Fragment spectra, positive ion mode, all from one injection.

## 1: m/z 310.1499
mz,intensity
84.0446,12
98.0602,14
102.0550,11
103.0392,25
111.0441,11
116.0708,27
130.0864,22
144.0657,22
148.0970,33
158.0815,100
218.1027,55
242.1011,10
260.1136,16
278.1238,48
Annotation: Ion formula C12H24NO8+; adduct and structure open. Retention 1.0 min.
Peak assignments: 84.0446 = C4H6NO+; 98.0602 = C5H8NO+; 102.0550 = C4H8NO2+; 103.0392 = C4H7O3+; 111.0441 = C6H7O2+ loss of C6H17NO6; 116.0708 = C5H10NO2+ loss of C7H14O6; 130.0864 = C6H12NO2+ loss of C6H12O6; 144.0657 = C6H10NO3+ loss of C6H14O5; 148.0970 = C6H14NO3+ loss of C6H10O5; 158.0815 = C7H12NO3+ loss of C5H12O5; 218.1027 = C9H16NO5+ loss of C3H8O3; 260.1136 = C11H18NO6+ loss of CH6O2; 278.1238 = C11H20NO7+ loss of CH4O

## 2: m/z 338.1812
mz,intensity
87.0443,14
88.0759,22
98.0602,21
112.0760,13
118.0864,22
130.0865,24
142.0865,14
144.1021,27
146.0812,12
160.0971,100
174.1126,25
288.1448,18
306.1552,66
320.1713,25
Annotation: Unknown. Retention 1.1 min.

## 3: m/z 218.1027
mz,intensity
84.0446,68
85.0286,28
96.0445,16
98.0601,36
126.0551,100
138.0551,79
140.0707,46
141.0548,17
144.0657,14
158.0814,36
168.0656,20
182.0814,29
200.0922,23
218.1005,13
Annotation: Ion formula C9H16NO5+; adduct and structure open. Retention 1.1 min.
Peak assignments: 84.0446 = C4H6NO+ loss of C5H10O4; 85.0286 = C4H5O2+ loss of C5H11NO3; 96.0445 = C5H6NO+ loss of C4H10O4; 98.0601 = C5H8NO+ loss of C4H8O4; 126.0551 = C6H8NO2+ loss of C3H8O3; 138.0551 = C7H8NO2+ loss of C2H8O3; 140.0707 = C7H10NO2+ loss of C2H6O3; 141.0548 = C7H9O3+ loss of C2H7NO2; 144.0657 = C6H10NO3+ loss of C3H6O2; 158.0814 = C7H12NO3+ loss of C2H4O2; 168.0656 = C8H10NO3+ loss of CH6O2; 182.0814 = C9H12NO3+ loss of 2 H2O; 200.0922 = C9H14NO4+ loss of H2O; 218.1005 = precursor

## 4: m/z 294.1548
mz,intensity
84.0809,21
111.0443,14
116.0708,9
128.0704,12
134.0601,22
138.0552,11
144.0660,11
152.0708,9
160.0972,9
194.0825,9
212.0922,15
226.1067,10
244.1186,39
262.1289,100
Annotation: C12H24NO7+; most likely C12H23NO7 as [M+H]+. No structure assigned. Retention 1.1 min.
Peak assignments: 84.0809 = C5H10N+; 111.0443 = C6H7O2+ loss of C6H17NO5; 116.0708 = C5H10NO2+ loss of C7H14O5; 128.0704 = C6H10NO2+ loss of C6H14O5; 134.0601 = C8H8NO+ loss of C4H16O6; 138.0552 = C7H8NO2+ loss of C5H16O5; 144.0660 = C6H10NO3+ loss of C6H14O4; 152.0708 = C8H10NO2+ loss of C4H14O5; 160.0972 = C7H14NO3+ loss of C5H10O4; 212.0922 = C10H14NO4+ loss of C2H10O3; 244.1186 = C11H18NO5+ loss of CH6O2; 262.1289 = C11H20NO6+ loss of CH4O

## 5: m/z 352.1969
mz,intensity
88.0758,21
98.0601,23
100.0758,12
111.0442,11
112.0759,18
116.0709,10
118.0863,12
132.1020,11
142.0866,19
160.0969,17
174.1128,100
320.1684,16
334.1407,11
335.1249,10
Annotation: C15H30NO8+; most likely C15H29NO8 as [M+H]+. No structure assigned. Likely class: Organooxygen compounds. Retention 1.2 min.
Peak assignments: 88.0758 = C4H10NO+; 98.0601 = C5H8NO+; 100.0758 = C5H10NO+; 111.0442 = C6H7O2+; 112.0759 = C6H10NO+; 116.0709 = C5H10NO2+; 118.0863 = C5H12NO2+; 132.1020 = C6H14NO2+; 142.0866 = C7H12NO2+; 160.0969 = C7H14NO3+ loss of C8H16O5; 174.1128 = C8H16NO3+ loss of C7H14O5

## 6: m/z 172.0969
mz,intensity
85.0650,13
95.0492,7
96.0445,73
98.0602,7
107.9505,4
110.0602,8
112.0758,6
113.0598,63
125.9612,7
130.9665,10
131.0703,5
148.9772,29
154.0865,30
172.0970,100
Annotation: Ion formula C8H14NO3+; adduct and structure open. Retention 1.3 min.
Peak assignments: 85.0650 = C5H9O+ loss of C3H5NO2; 95.0492 = C6H7O+ loss of C2H7NO2; 96.0445 = C5H6NO+ loss of C3H8O2; 98.0602 = C5H8NO+ loss of C3H6O2; 110.0602 = C6H8NO+ loss of C2H6O2; 112.0758 = C6H10NO+ loss of C2H4O2; 113.0598 = C6H9O2+ loss of C2H5NO; 131.0703 = C6H11O3+ loss of C2H3N; 154.0865 = C8H12NO2+ loss of H2O; 172.0970 = precursor

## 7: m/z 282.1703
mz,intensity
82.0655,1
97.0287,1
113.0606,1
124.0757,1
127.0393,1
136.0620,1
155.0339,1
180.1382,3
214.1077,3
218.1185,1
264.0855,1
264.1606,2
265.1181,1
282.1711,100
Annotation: C15H24NO4+; most likely C15H23NO4 as [M+H]+. No structure assigned. Retention 1.3 min.
Ranked candidates for C15H23NO4 [M+H]+: Cycloheximide, CC1CC(C)C(=O)C(C(O)CC2CC(=O)NC(=O)C2)C1, p=12%; none of these, p=88%
Peak assignments: 82.0655 = C5H8N+; 97.0287 = C5H5O2+ loss of C10H19NO2; 113.0606 = C6H9O2+ loss of C9H15NO2; 124.0757 = C7H10NO+ loss of C8H14O3; 127.0393 = C6H7O3+ loss of C9H17NO; 155.0339 = C7H7O4+ loss of C8H17N; 180.1382 = C11H18NO+ loss of C4H6O3; 214.1077 = C10H16NO4+ loss of C5H8; 218.1185 = C13H16NO2+ loss of C2H8O2; 264.1606 = C15H22NO3+ loss of H2O; 282.1711 = precursor

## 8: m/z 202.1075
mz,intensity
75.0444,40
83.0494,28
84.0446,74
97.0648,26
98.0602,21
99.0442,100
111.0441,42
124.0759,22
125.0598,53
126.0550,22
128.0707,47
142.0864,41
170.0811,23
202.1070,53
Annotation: Ion formula C9H16NO4+; adduct and structure open. Retention 1.3 min.
Peak assignments: 75.0444 = C3H7O2+ loss of C6H9NO2; 83.0494 = C5H7O+ loss of C4H9NO3; 84.0446 = C4H6NO+ loss of C5H10O3; 97.0648 = C6H9O+ loss of C3H7NO3; 98.0602 = C5H8NO+ loss of C4H8O3; 99.0442 = C5H7O2+ loss of C4H9NO2; 111.0441 = C6H7O2+ loss of C3H9NO2; 124.0759 = C7H10NO+ loss of C2H6O3; 125.0598 = C7H9O2+ loss of C2H7NO2; 126.0550 = C6H8NO2+ loss of C3H8O2; 128.0707 = C6H10NO2+ loss of C3H6O2; 142.0864 = C7H12NO2+ loss of C2H4O2; 170.0811 = C8H12NO3+ loss of CH4O; 202.1070 = precursor

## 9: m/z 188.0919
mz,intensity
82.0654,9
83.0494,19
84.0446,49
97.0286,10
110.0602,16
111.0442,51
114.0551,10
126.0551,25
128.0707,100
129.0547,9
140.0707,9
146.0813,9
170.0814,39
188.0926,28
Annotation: Ion formula C8H14NO4+; adduct and structure open. Likely class: Organooxygen compounds. May be an in-source fragment. Retention 1.4 min.
Peak assignments: 82.0654 = C5H8N+ loss of C3H6O4; 83.0494 = C5H7O+ loss of C3H7NO3; 84.0446 = C4H6NO+ loss of C4H8O3; 97.0286 = C5H5O2+ loss of C3H9NO2; 110.0602 = C6H8NO+ loss of C2H6O3; 111.0442 = C6H7O2+ loss of C2H7NO2; 114.0551 = C5H8NO2+ loss of C3H6O2; 126.0551 = C6H8NO2+ loss of C2H6O2; 128.0707 = C6H10NO2+ loss of C2H4O2; 129.0547 = C6H9O3+ loss of C2H5NO; 140.0707 = C7H10NO2+ loss of CH4O2; 146.0813 = C6H12NO3+ loss of C2H2O; 170.0814 = C8H12NO3+ loss of H2O; 188.0926 = precursor

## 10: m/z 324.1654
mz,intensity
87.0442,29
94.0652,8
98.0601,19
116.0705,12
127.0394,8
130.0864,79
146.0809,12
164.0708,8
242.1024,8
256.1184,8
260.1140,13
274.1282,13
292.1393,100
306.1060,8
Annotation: C13H26NO8+; most likely C13H25NO8 as [M+H]+. No structure assigned. Retention 1.4 min.
Peak assignments: 87.0442 = C4H7O2+; 94.0652 = C6H8N+; 98.0601 = C5H8NO+; 116.0705 = C5H10NO2+; 127.0394 = C6H7O3+ loss of C7H19NO5; 130.0864 = C6H12NO2+ loss of C7H14O6; 146.0809 = C6H12NO3+ loss of C7H14O5; 164.0708 = C9H10NO2+ loss of C4H16O6; 242.1024 = C11H16NO5+ loss of C2H10O3; 256.1184 = C12H18NO5+ loss of CH8O3; 260.1140 = C11H18NO6+ loss of C2H8O2; 274.1282 = C12H20NO6+ loss of CH6O2; 292.1393 = C12H22NO7+ loss of CH4O

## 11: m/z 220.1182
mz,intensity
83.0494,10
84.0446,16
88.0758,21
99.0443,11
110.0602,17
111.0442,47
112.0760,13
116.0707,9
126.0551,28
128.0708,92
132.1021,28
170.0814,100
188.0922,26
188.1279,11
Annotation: C9H18NO5+; most likely C9H17NO5 as [M+H]+. No structure assigned. Retention 1.4 min.
Peak assignments: 83.0494 = C5H7O+ loss of C4H11NO4; 84.0446 = C4H6NO+ loss of C5H12O4; 88.0758 = C4H10NO+ loss of C5H8O4; 99.0443 = C5H7O2+ loss of C4H11NO3; 110.0602 = C6H8NO+ loss of C3H10O4; 111.0442 = C6H7O2+ loss of C3H11NO3; 112.0760 = C6H10NO+ loss of C3H8O4; 116.0707 = C5H10NO2+ loss of C4H8O3; 126.0551 = C6H8NO2+ loss of C3H10O3; 128.0708 = C6H10NO2+ loss of C3H8O3; 132.1021 = C6H14NO2+ loss of C3H4O3; 170.0814 = C8H12NO3+ loss of CH6O2; 188.0922 = C8H14NO4+ loss of CH4O

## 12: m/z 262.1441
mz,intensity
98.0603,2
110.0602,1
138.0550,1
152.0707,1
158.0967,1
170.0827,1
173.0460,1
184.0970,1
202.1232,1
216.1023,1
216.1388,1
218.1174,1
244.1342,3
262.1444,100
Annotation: Ion formula C15H20NO3+; adduct and structure open. Retention 1.5 min.
Peak assignments: 98.0603 = C5H8NO+ loss of C10H12O2; 110.0602 = C6H8NO+ loss of C9H12O2; 138.0550 = C7H8NO2+ loss of C8H12O; 152.0707 = C8H10NO2+ loss of C7H10O; 158.0967 = C11H12N+ loss of C4H8O3; 184.0970 = C9H14NO3+ loss of C6H6; 202.1232 = C13H16NO+ loss of C2H4O2; 216.1023 = C13H14NO2+ loss of C2H6O; 216.1388 = C14H18NO+ loss of CH2O2; 218.1174 = C13H16NO2+ loss of C2H4O; 244.1342 = C15H18NO2+ loss of H2O; 262.1444 = precursor

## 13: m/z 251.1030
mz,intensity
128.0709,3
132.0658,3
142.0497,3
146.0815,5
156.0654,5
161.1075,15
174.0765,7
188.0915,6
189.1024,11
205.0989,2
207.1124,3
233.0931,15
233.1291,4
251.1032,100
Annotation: Ion formula C12H15N2O4+; adduct and structure open. Retention 1.5 min.
Peak assignments: 128.0709 = C6H10NO2+ loss of C6H5NO2; 132.0658 = C5H10NO3+ loss of C7H5NO; 142.0497 = C6H8NO3+ loss of C6H7NO; 146.0815 = C6H12NO3+ loss of C6H3NO; 156.0654 = C7H10NO3+ loss of C5H5NO; 161.1075 = C10H13N2+ loss of C2H2O4; 174.0765 = C7H12NO4+ loss of C5H3N; 189.1024 = C11H13N2O+ loss of CH2O3; 207.1124 = C11H15N2O2+ loss of CO2; 233.0931 = C12H13N2O3+ loss of H2O; 251.1032 = precursor

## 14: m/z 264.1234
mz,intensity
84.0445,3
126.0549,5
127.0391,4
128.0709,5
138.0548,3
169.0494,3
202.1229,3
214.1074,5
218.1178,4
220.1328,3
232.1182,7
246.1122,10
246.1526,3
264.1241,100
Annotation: Ion formula C14H18NO4+; adduct and structure open. Retention 1.6 min.
Peak assignments: 84.0445 = C4H6NO+ loss of C10H12O3; 126.0549 = C6H8NO2+ loss of C8H10O2; 127.0391 = C6H7O3+ loss of C8H11NO; 128.0709 = C6H10NO2+ loss of C8H8O2; 138.0548 = C7H8NO2+ loss of C7H10O2; 169.0494 = C8H9O4+ loss of C6H9N; 202.1229 = C13H16NO+ loss of CH2O3; 214.1074 = C10H16NO4+ loss of C4H2; 218.1178 = C13H16NO2+ loss of CH2O2; 220.1328 = C13H18NO2+ loss of CO2; 246.1122 = C14H16NO3+ loss of H2O; 264.1241 = precursor

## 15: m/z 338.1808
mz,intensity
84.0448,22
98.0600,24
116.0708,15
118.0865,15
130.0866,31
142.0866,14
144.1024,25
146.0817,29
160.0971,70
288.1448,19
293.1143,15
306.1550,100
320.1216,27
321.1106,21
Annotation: C14H28NO8+; most likely C14H27NO8 as [M+H]+. No structure assigned. Retention 1.6 min.
Peak assignments: 84.0448 = C4H6NO+; 98.0600 = C5H8NO+; 116.0708 = C5H10NO2+; 118.0865 = C5H12NO2+; 130.0866 = C6H12NO2+; 142.0866 = C7H12NO2+ loss of C7H16O6; 144.1024 = C7H14NO2+ loss of C7H14O6; 146.0817 = C6H12NO3+ loss of C8H16O5; 160.0971 = C7H14NO3+ loss of C7H14O5; 288.1448 = C13H22NO6+ loss of CH6O2; 306.1550 = C13H24NO7+ loss of CH4O

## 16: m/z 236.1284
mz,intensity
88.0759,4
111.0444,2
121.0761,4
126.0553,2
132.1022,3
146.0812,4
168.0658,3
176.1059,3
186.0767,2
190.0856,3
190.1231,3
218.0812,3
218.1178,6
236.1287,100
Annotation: Ion formula C13H18NO3+; adduct and structure open. Retention 1.6 min.
Peak assignments: 88.0759 = C4H10NO+ loss of C9H8O2; 111.0444 = C6H7O2+ loss of C7H11NO; 126.0553 = C6H8NO2+ loss of C7H10O; 132.1022 = C6H14NO2+ loss of C7H4O; 146.0812 = C6H12NO3+ loss of C7H6; 168.0658 = C8H10NO3+ loss of C5H8; 190.0856 = C11H12NO2+ loss of C2H6O; 190.1231 = C12H16NO+ loss of CH2O2; 218.1178 = C13H16NO2+ loss of H2O; 236.1287 = precursor

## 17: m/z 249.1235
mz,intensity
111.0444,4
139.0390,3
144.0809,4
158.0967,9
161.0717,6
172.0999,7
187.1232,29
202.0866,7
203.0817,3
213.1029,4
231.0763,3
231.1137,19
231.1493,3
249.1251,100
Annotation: Ion formula C13H17N2O3+; adduct and structure open. Retention 1.7 min.
Peak assignments: 111.0444 = C6H7O2+ loss of C7H10N2O; 139.0390 = C7H7O3+ loss of C6H10N2; 144.0809 = C10H10N+ loss of C3H7NO3; 158.0967 = C11H12N+ loss of C2H5NO3; 161.0717 = C9H9N2O+ loss of C4H8O2; 172.0999 = C11H12N2+•; 187.1232 = C12H15N2+ loss of CH2O3; 202.0866 = C12H12NO2+ loss of CH5NO; 203.0817 = C11H11N2O2+ loss of C2H6O; 213.1029 = C13H13N2O+ loss of 2 H2O; 231.1137 = C13H15N2O2+ loss of H2O; 249.1251 = precursor

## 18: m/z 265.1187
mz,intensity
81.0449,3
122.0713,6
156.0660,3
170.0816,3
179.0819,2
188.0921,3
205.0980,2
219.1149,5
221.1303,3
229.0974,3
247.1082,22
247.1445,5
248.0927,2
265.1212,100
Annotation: Unassigned. Retention 1.7 min.

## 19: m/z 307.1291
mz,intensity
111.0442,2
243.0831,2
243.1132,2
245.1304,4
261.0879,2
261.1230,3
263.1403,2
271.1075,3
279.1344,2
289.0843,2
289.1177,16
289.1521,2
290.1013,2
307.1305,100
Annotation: Ion formula C15H19N2O5+; adduct and structure open. Retention 1.7 min.
Peak assignments: 111.0442 = C6H7O2+ loss of C9H12N2O3; 243.1132 = C14H15N2O2+ loss of CH2O2 + H2O; 261.0879 = C13H13N2O4+ loss of C2H6O; 261.1230 = C14H17N2O3+ loss of CH2O2; 263.1403 = C14H19N2O3+ loss of CO2; 271.1075 = C15H15N2O3+ loss of 2 H2O; 279.1344 = C14H19N2O4+ loss of CO; 289.1177 = C15H17N2O4+ loss of H2O; 307.1305 = precursor

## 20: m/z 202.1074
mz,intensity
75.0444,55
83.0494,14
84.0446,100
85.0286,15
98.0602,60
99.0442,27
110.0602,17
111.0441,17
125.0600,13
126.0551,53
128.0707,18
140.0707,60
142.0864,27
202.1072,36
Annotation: Ion formula C9H16NO4+; adduct and structure open. Retention 1.8 min.
Peak assignments: 75.0444 = C3H7O2+ loss of C6H9NO2; 83.0494 = C5H7O+ loss of C4H9NO3; 84.0446 = C4H6NO+ loss of C5H10O3; 85.0286 = C4H5O2+ loss of C5H11NO2; 98.0602 = C5H8NO+ loss of C4H8O3; 99.0442 = C5H7O2+ loss of C4H9NO2; 110.0602 = C6H8NO+ loss of C3H8O3; 111.0441 = C6H7O2+ loss of C3H9NO2; 125.0600 = C7H9O2+ loss of C2H7NO2; 126.0551 = C6H8NO2+ loss of C3H8O2; 128.0707 = C6H10NO2+ loss of C3H6O2; 140.0707 = C7H10NO2+ loss of C2H6O2; 142.0864 = C7H12NO2+ loss of C2H4O2; 202.1072 = precursor

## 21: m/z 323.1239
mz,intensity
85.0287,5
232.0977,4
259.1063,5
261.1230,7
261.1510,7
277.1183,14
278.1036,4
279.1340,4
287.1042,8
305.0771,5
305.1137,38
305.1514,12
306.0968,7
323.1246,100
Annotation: Ion formula C15H19N2O6+; adduct and structure open. Retention 1.8 min.
Peak assignments: 85.0287 = C4H5O2+; 232.0977 = C13H14NO3+ loss of C2H5NO3; 259.1063 = C11H17NO6+•; 261.1230 = C14H17N2O3+ loss of CH2O3; 277.1183 = C14H17N2O4+ loss of CH2O2; 278.1036 = C14H16NO5+ loss of CH3NO; 279.1340 = C14H19N2O4+ loss of CO2; 305.1137 = C15H17N2O5+ loss of H2O; 306.0968 = C15H16NO6+ loss of NH3; 323.1246 = precursor

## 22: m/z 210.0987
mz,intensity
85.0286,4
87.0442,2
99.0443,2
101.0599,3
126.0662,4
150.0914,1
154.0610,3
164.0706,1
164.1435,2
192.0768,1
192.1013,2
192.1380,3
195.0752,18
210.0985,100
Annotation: C8H12N5O2+; most likely C8H11N5O2 as [M+H]+. No structure assigned. Retention 1.9 min.
Peak assignments: 85.0286 = C4H5O2+ loss of C4H7N5; 87.0442 = C4H7O2+ loss of C4H5N5; 99.0443 = C5H7O2+ loss of C3H5N5; 101.0599 = C5H9O2+ loss of C3H3N5; 126.0662 = C5H8N3O+ loss of C3H4N2O; 154.0610 = C6H8N3O2+ loss of C2H4N2; 195.0752 = C7H9N5O2+•; 210.0985 = precursor

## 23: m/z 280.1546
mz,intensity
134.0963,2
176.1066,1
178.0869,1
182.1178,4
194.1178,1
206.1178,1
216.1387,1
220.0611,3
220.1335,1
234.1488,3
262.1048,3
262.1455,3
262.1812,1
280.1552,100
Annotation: Ion formula C15H22NO4+; adduct and structure open. Retention 1.9 min.
Peak assignments: 134.0963 = C9H12N+ loss of C6H10O4; 176.1066 = C11H14NO+ loss of C4H8O3; 178.0869 = C10H12NO2+ loss of C5H10O2; 182.1178 = C10H16NO2+ loss of C5H6O2; 194.1178 = C11H16NO2+ loss of C4H6O2; 206.1178 = C12H16NO2+ loss of C3H6O2; 216.1387 = C14H18NO+ loss of CH2O2 + H2O; 220.1335 = C13H18NO2+ loss of C2H4O2; 234.1488 = C14H20NO2+ loss of CH2O2; 280.1552 = precursor

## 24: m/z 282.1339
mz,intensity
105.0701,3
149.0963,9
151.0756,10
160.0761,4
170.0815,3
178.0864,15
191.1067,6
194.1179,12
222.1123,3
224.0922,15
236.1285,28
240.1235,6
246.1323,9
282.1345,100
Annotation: C14H20NO5+; most likely C14H19NO5 as [M+H]+. No structure assigned. Retention 2.0 min.
Ranked candidates for C14H19NO5 [M+H]+: CC(=O)C=CC=C(C)C1CNC(C(=O)O)C1CC(=O)O (in silico), p=22%; none of these, p=78%
Peak assignments: 105.0701 = C8H9+ loss of C6H11NO5; 149.0963 = C10H13O+ loss of C4H7NO4; 151.0756 = C9H11O2+ loss of C5H9NO3; 160.0761 = C10H10NO+ loss of C4H10O4; 170.0815 = C8H12NO3+ loss of C6H8O2; 178.0864 = C10H12NO2+ loss of C4H8O3; 191.1067 = C12H15O2+ loss of C2H5NO3; 194.1179 = C11H16NO2+ loss of C3H4O3; 222.1123 = C12H16NO3+ loss of C2H4O2; 224.0922 = C11H14NO4+ loss of C3H6O; 236.1285 = C13H18NO3+ loss of CH2O2; 240.1235 = C12H18NO4+ loss of C2H2O; 282.1345 = precursor

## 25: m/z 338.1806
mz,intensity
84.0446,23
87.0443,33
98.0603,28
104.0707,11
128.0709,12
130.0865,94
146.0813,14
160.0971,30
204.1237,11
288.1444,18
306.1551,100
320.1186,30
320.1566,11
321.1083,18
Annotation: C14H28NO8+; most likely C14H27NO8 as [M+H]+. No structure assigned. Likely class: Organooxygen compounds. Retention 2.0 min.
Peak assignments: 84.0446 = C4H6NO+; 87.0443 = C4H7O2+; 98.0603 = C5H8NO+; 104.0707 = C4H10NO2+; 128.0709 = C6H10NO2+; 130.0865 = C6H12NO2+; 146.0813 = C6H12NO3+ loss of C8H16O5; 160.0971 = C7H14NO3+ loss of C7H14O5; 204.1237 = C9H18NO4+ loss of C5H10O4; 288.1444 = C13H22NO6+ loss of CH6O2; 306.1551 = C13H24NO7+ loss of CH4O

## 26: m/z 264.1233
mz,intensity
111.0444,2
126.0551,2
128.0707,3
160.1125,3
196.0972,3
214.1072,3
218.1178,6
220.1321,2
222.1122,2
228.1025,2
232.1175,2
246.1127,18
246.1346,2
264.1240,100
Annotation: Ion formula C14H18NO4+; adduct and structure open. Retention 2.0 min.
Peak assignments: 111.0444 = C6H7O2+ loss of C8H11NO2; 126.0551 = C6H8NO2+ loss of C8H10O2; 128.0707 = C6H10NO2+ loss of C8H8O2; 160.1125 = C11H14N+ loss of C3H4O4; 196.0972 = C10H14NO3+ loss of C4H4O; 214.1072 = C10H16NO4+ loss of C4H2; 218.1178 = C13H16NO2+ loss of CH2O2; 222.1122 = C12H16NO3+ loss of C2H2O; 228.1025 = C14H14NO2+ loss of 2 H2O; 246.1127 = C14H16NO3+ loss of H2O; 264.1240 = precursor

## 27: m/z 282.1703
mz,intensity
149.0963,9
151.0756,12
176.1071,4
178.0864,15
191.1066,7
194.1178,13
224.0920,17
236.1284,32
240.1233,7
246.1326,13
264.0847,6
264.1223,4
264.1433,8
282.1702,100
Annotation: Ion formula C15H24NO4+; adduct and structure open. Retention 2.1 min.
Peak assignments: 149.0963 = C10H13O+ loss of C5H11NO3; 151.0756 = C9H11O2+ loss of C6H13NO2; 176.1071 = C11H14NO+ loss of C4H10O3; 178.0864 = C10H12NO2+ loss of C5H12O2; 191.1066 = C12H15O2+ loss of C3H9NO2; 194.1178 = C11H16NO2+ loss of C4H8O2; 224.0920 = C11H14NO4+ loss of C4H10; 236.1284 = C13H18NO3+ loss of C2H6O; 240.1233 = C12H18NO4+ loss of C3H6; 282.1702 = precursor

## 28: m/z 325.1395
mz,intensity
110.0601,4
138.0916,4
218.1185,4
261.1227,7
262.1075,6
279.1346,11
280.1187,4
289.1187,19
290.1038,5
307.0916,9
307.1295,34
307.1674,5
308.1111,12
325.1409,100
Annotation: Ion formula C15H21N2O6+; adduct and structure open. Retention 2.1 min.
Peak assignments: 110.0601 = C6H8NO+; 138.0916 = C8H12NO+ loss of C7H9NO5; 218.1185 = C13H16NO2+ loss of C2H5NO4; 262.1075 = C14H16NO4+ loss of CH5NO2; 279.1346 = C14H19N2O4+ loss of CH2O2; 280.1187 = C14H18NO5+ loss of CH3NO; 289.1187 = C15H17N2O4+ loss of 2 H2O; 290.1038 = C15H16NO5+ loss of H2O + NH3; 307.1295 = C15H19N2O5+ loss of H2O; 325.1409 = precursor

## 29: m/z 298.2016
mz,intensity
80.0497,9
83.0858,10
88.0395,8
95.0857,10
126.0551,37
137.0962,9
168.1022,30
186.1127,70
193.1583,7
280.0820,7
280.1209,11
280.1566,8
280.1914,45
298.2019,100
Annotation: Ion formula C16H28NO4+; adduct and structure open. Retention 2.1 min.
Peak assignments: 80.0497 = C5H6N+; 83.0858 = C6H11+; 88.0395 = C3H6NO2+; 95.0857 = C7H11+; 126.0551 = C6H8NO2+ loss of C10H20O2; 137.0962 = C9H13O+ loss of C7H15NO3; 168.1022 = C9H14NO2+ loss of C7H14O2; 186.1127 = C9H16NO3+ loss of C7H12O; 193.1583 = C13H21O+ loss of C3H7NO3; 280.1914 = C16H26NO3+ loss of H2O; 298.2019 = precursor

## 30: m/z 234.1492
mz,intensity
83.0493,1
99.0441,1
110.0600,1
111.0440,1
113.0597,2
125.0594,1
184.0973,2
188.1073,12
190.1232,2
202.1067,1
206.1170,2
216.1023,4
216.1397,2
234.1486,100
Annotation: Ion formula C14H20NO2+; adduct and structure open. Retention 2.1 min.
Peak assignments: 83.0493 = C5H7O+ loss of C9H13NO; 99.0441 = C5H7O2+ loss of C9H13N; 110.0600 = C6H8NO+ loss of C8H12O; 111.0440 = C6H7O2+ loss of C8H13N; 113.0597 = C6H9O2+ loss of C8H11N; 125.0594 = C7H9O2+ loss of C7H11N; 188.1073 = C12H14NO+ loss of C2H6O; 190.1232 = C12H16NO+ loss of C2H4O; 206.1170 = C12H16NO2+ loss of C2H4; 234.1486 = precursor

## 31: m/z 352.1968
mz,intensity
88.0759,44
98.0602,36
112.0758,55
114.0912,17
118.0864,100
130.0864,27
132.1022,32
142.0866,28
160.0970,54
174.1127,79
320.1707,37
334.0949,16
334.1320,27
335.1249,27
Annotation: C15H30NO8+; most likely C15H29NO8 as [M+H]+. No structure assigned. Retention 2.2 min.
Peak assignments: 88.0759 = C4H10NO+; 98.0602 = C5H8NO+; 112.0758 = C6H10NO+; 114.0912 = C6H12NO+; 118.0864 = C5H12NO2+; 130.0864 = C6H12NO2+; 132.1022 = C6H14NO2+; 142.0866 = C7H12NO2+; 160.0970 = C7H14NO3+ loss of C8H16O5; 174.1127 = C8H16NO3+ loss of C7H14O5; 320.1707 = C14H26NO7+ loss of CH4O

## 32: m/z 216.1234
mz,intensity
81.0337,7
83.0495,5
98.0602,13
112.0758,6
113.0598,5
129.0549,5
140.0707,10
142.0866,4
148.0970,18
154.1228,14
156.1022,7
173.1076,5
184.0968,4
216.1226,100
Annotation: Ion formula C10H18NO4+; adduct and structure open. Retention 2.2 min.
Peak assignments: 81.0337 = C5H5O+ loss of C5H13NO3; 83.0495 = C5H7O+ loss of C5H11NO3; 98.0602 = C5H8NO+ loss of C5H10O3; 112.0758 = C6H10NO+ loss of C4H8O3; 113.0598 = C6H9O2+ loss of C4H9NO2; 129.0549 = C6H9O3+ loss of C4H9NO; 140.0707 = C7H10NO2+ loss of C3H8O2; 142.0866 = C7H12NO2+ loss of C3H6O2; 148.0970 = C6H14NO3+ loss of C4H4O; 154.1228 = C9H16NO+ loss of CH2O3; 156.1022 = C8H14NO2+ loss of C2H4O2; 184.0968 = C9H14NO3+ loss of CH4O; 216.1226 = precursor

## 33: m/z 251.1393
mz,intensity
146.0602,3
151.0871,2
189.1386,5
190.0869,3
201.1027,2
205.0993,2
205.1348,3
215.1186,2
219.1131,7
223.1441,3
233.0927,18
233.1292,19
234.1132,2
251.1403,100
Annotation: Ion formula C13H19N2O3+; adduct and structure open. Retention 2.3 min.
Peak assignments: 146.0602 = C9H8NO+ loss of C4H11NO2; 151.0871 = C8H11N2O+ loss of C5H8O2; 189.1386 = C12H17N2+ loss of CH2O3; 190.0869 = C11H12NO2+ loss of C2H7NO; 201.1027 = C12H13N2O+ loss of CH6O2; 205.1348 = C12H17N2O+ loss of CH2O2; 215.1186 = C13H15N2O+ loss of 2 H2O; 219.1131 = C12H15N2O2+ loss of CH4O; 223.1441 = C12H19N2O2+ loss of CO; 233.1292 = C13H17N2O2+ loss of H2O; 234.1132 = C13H16NO3+ loss of NH3; 251.1403 = precursor

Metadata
Source given for the study: environmental samples
Acquired on: Q Exactive
Study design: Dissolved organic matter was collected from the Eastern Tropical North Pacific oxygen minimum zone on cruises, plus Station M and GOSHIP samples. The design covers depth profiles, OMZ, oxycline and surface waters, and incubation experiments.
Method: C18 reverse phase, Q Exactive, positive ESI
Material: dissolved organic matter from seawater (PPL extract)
Extract: solid phase extraction (PPL), methanol
Study: Lab ETNP 2017 and 2018
